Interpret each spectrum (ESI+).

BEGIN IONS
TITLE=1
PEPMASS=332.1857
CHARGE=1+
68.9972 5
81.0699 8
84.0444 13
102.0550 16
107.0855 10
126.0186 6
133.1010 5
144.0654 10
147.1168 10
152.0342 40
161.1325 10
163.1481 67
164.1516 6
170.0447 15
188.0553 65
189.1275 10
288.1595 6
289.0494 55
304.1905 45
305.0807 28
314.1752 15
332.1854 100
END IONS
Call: Composition C19H26NO4+; not identified further. Estimated probability 0.97. Eluted at 5.4 min.
Peaks: 68.9972 C3HO2+; 81.0699 C6H9+; 84.0444 C4H6NO+; 102.0550 C4H8NO2+; 107.0855 C8H11+; 126.0186 C5H4NO3+; 133.1010 C10H13+; 144.0654 C6H10NO3+; 147.1168 C11H15+; 152.0342 C7H6NO3+; 161.1325 C12H17+; 163.1481 C12H19+; 170.0447 C7H8NO4+; 189.1275 C13H17O+; 288.1595 C17H22NO3+ loss of C2H4O; 304.1905 C18H26NO3+ loss of CO; 314.1752 C19H24NO3+ loss of H2O; 332.1854 precursor

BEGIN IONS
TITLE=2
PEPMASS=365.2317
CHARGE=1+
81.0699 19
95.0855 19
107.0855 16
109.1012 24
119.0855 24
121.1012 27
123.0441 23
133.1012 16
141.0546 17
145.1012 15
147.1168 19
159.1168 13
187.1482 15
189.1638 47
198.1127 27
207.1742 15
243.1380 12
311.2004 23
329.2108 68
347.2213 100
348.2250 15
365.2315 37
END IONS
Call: Composition C21H33O5+; not identified further. Estimated probability 1.00. Eluted at 5.3 min.
Peaks: 81.0699 C6H9+; 95.0855 C7H11+; 107.0855 C8H11+; 109.1012 C8H13+; 119.0855 C9H11+; 121.1012 C9H13+; 123.0441 C7H7O2+; 133.1012 C10H13+; 141.0546 C7H9O3+; 145.1012 C11H13+; 147.1168 C11H15+; 159.1168 C12H15+; 187.1482 C14H19+; 189.1638 C14H21+; 207.1742 C14H23O+; 311.2004 C21H27O2+ loss of 3 H2O; 329.2108 C21H29O3+ loss of 2 H2O; 347.2213 C21H31O4+ loss of H2O; 365.2315 precursor

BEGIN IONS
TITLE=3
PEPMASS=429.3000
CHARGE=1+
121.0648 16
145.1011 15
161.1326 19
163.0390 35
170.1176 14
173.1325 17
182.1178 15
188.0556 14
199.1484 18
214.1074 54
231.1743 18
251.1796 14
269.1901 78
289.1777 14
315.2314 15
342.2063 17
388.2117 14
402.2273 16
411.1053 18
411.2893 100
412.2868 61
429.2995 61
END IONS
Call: Composition C27H41O4+; not identified further. Estimated probability 0.93. Eluted at 5.3 min.
Peaks: 121.0648 C8H9O+; 145.1011 C11H13+; 161.1326 C12H17+; 163.0390 C9H7O3+; 173.1325 C13H17+; 199.1484 C15H19+; 231.1743 C16H23O+; 251.1796 C19H23+; 269.1901 C19H25O+; 315.2314 C21H31O2+; 411.2893 C27H39O3+ loss of H2O; 429.2995 precursor

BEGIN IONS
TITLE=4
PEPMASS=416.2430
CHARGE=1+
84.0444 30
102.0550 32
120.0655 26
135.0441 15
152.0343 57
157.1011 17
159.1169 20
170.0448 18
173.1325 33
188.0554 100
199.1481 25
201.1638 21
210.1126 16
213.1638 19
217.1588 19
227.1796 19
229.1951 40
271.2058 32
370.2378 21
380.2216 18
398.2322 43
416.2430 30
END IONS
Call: Composition C24H34NO5+; not identified further. Estimated probability 1.00. Eluted at 5.4 min.
Peaks: 84.0444 C4H6NO+; 102.0550 C4H8NO2+; 120.0655 C4H10NO3+; 135.0441 C8H7O2+; 152.0343 C7H6NO3+; 157.1011 C12H13+; 159.1169 C12H15+; 170.0448 C7H8NO4+; 173.1325 C13H17+; 188.0554 C7H10NO5+; 199.1481 C15H19+; 201.1638 C15H21+; 210.1126 C11H16NO3+; 213.1638 C16H21+; 217.1588 C15H21O+; 227.1796 C17H23+; 229.1951 C17H25+; 271.2058 C19H27O+; 370.2378 C23H32NO3+ loss of CH2O2; 380.2216 C24H30NO3+ loss of 2 H2O; 398.2322 C24H32NO4+ loss of H2O; 416.2430 precursor

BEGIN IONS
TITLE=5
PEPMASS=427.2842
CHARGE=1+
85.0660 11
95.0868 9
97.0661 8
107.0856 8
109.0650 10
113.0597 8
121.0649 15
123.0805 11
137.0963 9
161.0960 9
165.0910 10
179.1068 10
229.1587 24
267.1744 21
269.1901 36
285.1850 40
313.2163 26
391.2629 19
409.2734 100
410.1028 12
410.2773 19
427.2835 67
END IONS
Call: Composition C27H39O4+; not identified further. Estimated probability 1.00. Eluted at 5.3 min.
Peaks: 107.0856 C8H11+; 109.0650 C7H9O+; 113.0597 C6H9O2+; 121.0649 C8H9O+; 123.0805 C8H11O+; 137.0963 C9H13O+; 161.0960 C11H13O+; 165.0910 C10H13O2+; 179.1068 C11H15O2+; 229.1587 C16H21O+; 267.1744 C19H23O+; 269.1901 C19H25O+; 285.1850 C19H25O2+; 313.2163 C21H29O2+; 391.2629 C27H35O2+ loss of 2 H2O; 409.2734 C27H37O3+ loss of H2O; 427.2835 precursor

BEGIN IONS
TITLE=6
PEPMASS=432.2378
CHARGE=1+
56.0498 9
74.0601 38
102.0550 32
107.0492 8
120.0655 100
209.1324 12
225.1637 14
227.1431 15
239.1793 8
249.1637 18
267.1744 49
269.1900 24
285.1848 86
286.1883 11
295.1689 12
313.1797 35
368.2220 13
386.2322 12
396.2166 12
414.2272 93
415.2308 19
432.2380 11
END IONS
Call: Likely formula C24H33NO6 ([M+H]+, ion C24H34NO6+). Estimated probability 0.70. Eluted at 5.5 min.
Peaks: 56.0498 C3H6N+; 74.0601 C3H8NO+; 102.0550 C4H8NO2+; 107.0492 C7H7O+; 120.0655 C4H10NO3+; 209.1324 C16H17+; 225.1637 C17H21+; 227.1431 C16H19O+; 239.1793 C18H23+; 249.1637 C19H21+; 267.1744 C19H23O+; 269.1900 C19H25O+; 285.1848 C19H25O2+; 295.1689 C20H23O2+; 313.1797 C20H25O3+; 368.2220 C23H30NO3+ loss of CH2O2 + H2O; 386.2322 C23H32NO4+ loss of CH2O2; 396.2166 C24H30NO4+ loss of 2 H2O; 414.2272 C24H32NO5+ loss of H2O; 432.2380 precursor

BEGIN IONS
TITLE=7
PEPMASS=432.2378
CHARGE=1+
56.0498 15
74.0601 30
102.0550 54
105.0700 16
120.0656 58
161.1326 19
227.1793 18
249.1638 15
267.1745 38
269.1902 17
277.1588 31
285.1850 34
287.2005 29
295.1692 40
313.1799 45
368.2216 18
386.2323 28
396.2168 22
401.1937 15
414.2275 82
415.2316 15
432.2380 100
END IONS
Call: Composition C24H34NO6+; not identified further. Estimated probability 0.99. Eluted at 5.4 min.
Peaks: 56.0498 C3H6N+; 74.0601 C3H8NO+; 102.0550 C4H8NO2+; 105.0700 C8H9+; 120.0656 C4H10NO3+; 161.1326 C12H17+; 227.1793 C17H23+; 249.1638 C19H21+; 267.1745 C19H23O+; 269.1902 C19H25O+; 285.1850 C19H25O2+; 287.2005 C19H27O2+; 295.1692 C20H23O2+; 313.1799 C20H25O3+; 368.2216 C23H30NO3+ loss of CH2O2 + H2O; 386.2323 C23H32NO4+ loss of CH2O2; 396.2168 C24H30NO4+ loss of 2 H2O; 414.2275 C24H32NO5+ loss of H2O; 432.2380 precursor

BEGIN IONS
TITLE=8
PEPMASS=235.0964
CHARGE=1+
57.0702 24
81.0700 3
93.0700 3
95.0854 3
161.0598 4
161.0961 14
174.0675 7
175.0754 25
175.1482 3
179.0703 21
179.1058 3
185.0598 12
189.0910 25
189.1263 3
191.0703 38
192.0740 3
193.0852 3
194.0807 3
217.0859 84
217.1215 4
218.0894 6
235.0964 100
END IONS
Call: Likely formula C13H14O4 ([M+H]+, ion C13H15O4+). Estimated probability 0.83. Eluted at 5.5 min.
Peaks: 57.0702 C4H9+; 95.0854 C7H11+; 161.0598 C10H9O2+ loss of C3H6O2; 161.0961 C11H13O+ loss of C2H2O3; 175.0754 C11H11O2+ loss of C2H4O2; 179.0703 C10H11O3+ loss of C3H4O; 185.0598 C12H9O2+ loss of CH6O2; 189.0910 C12H13O2+ loss of CH2O2; 191.0703 C11H11O3+ loss of C2H4O; 217.0859 C13H13O3+ loss of H2O; 235.0964 precursor

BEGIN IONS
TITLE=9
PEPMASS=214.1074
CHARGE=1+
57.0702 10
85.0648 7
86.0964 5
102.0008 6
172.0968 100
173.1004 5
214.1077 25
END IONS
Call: Composition C10H16NO4+; not identified further. Estimated probability 1.00. Eluted at 5.5 min.
Peaks: 57.0702 C4H9+; 85.0648 C5H9O+; 86.0964 C5H12N+; 172.0968 C8H14NO3+ loss of C2H2O; 214.1077 precursor

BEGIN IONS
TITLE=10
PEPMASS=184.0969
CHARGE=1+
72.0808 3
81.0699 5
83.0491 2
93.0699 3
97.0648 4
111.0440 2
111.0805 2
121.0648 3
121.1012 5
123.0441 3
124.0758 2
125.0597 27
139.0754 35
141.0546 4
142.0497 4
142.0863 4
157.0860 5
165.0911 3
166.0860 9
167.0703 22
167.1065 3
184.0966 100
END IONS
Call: Likely formula C9H13NO3 ([M+H]+, ion C9H14NO3+). Estimated probability 0.93. Eluted at 5.4 min.
Peaks: 72.0808 C4H10N+; 81.0699 C6H9+; 83.0491 C5H7O+; 93.0699 C7H9+ loss of C2H5NO3; 97.0648 C6H9O+ loss of C3H5NO2; 111.0440 C6H7O2+ loss of C3H7NO; 111.0805 C7H11O+ loss of C2H3NO2; 121.0648 C8H9O+ loss of CH5NO2; 123.0441 C7H7O2+ loss of C2H7NO; 124.0758 C7H10NO+ loss of C2H4O2; 125.0597 C7H9O2+ loss of C2H5NO; 139.0754 C8H11O2+ loss of CH3NO; 141.0546 C7H9O3+ loss of C2H5N; 142.0497 C6H8NO3+ loss of C3H6; 142.0863 C7H12NO2+ loss of C2H2O; 157.0860 C8H13O3+ loss of HCN; 166.0860 C9H12NO2+ loss of H2O; 167.0703 C9H11O3+ loss of NH3; 184.0966 precursor
Ranked candidates for C9H13NO3 [M+H]+: 3-Aipta, CC(=O)C1=C(O)C(C(C)C)NC1=O (0.20); not listed (0.80)

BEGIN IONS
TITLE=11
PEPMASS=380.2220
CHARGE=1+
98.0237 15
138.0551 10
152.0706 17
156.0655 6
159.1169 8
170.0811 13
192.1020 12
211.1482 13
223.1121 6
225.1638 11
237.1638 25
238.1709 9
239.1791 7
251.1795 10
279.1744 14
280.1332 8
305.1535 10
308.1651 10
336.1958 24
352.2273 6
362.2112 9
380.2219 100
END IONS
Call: Composition C24H30NO3+; not identified further. Estimated probability 0.97. Eluted at 5.6 min.
Peaks: 98.0237 C4H4NO2+; 138.0551 C7H8NO2+; 152.0706 C8H10NO2+; 156.0655 C7H10NO3+; 159.1169 C12H15+; 170.0811 C8H12NO3+; 192.1020 C11H14NO2+; 211.1482 C16H19+; 223.1121 C16H15O+; 225.1638 C17H21+; 237.1638 C18H21+; 238.1709 C18H22+•; 239.1791 C18H23+; 251.1795 C19H23+; 279.1744 C20H23O+; 280.1332 C18H18NO2+; 305.1535 C21H21O2+ loss of C3H9NO; 308.1651 C20H22NO2+ loss of C4H8O; 336.1958 C22H26NO2+ loss of C2H4O; 352.2273 C23H30NO2+ loss of CO; 362.2112 C24H28NO2+ loss of H2O; 380.2219 precursor

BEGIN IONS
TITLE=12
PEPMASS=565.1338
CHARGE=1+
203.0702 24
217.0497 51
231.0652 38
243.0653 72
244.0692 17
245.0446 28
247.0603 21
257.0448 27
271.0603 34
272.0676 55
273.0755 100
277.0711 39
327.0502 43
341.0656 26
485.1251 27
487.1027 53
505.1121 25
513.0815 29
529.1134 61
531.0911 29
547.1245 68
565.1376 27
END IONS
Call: Likely formula C29H24O12 ([M+H]+, ion C29H25O12+). Estimated probability 0.98. Eluted at 5.5 min.
Peaks: 203.0702 C12H11O3+; 217.0497 C12H9O4+; 231.0652 C13H11O4+; 243.0653 C14H11O4+; 245.0446 C13H9O5+; 247.0603 C13H11O5+; 257.0448 C14H9O5+; 271.0603 C15H11O5+; 272.0676 C15H12O5+•; 273.0755 C15H13O5+; 277.0711 C14H13O6+; 327.0502 C17H11O7+; 341.0656 C18H13O7+; 487.1027 C27H19O9+ loss of C2H6O3; 505.1121 C27H21O10+ loss of C2H4O2; 513.0815 C28H17O10+ loss of CH8O2; 529.1134 C29H21O10+ loss of 2 H2O; 531.0911 C28H19O11+ loss of CH6O; 547.1245 C29H23O11+ loss of H2O; 565.1376 precursor

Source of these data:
Organism or sample type: Alternaria
Instrument: Q Exactive
Time: 3 weeks
Material: fungal culture extract
Extract: ethyl acetate
Method: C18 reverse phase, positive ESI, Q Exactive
Data set: Chemical and Genetic Fungal Diversity
Keywords: LCMS, ALTERNARIA
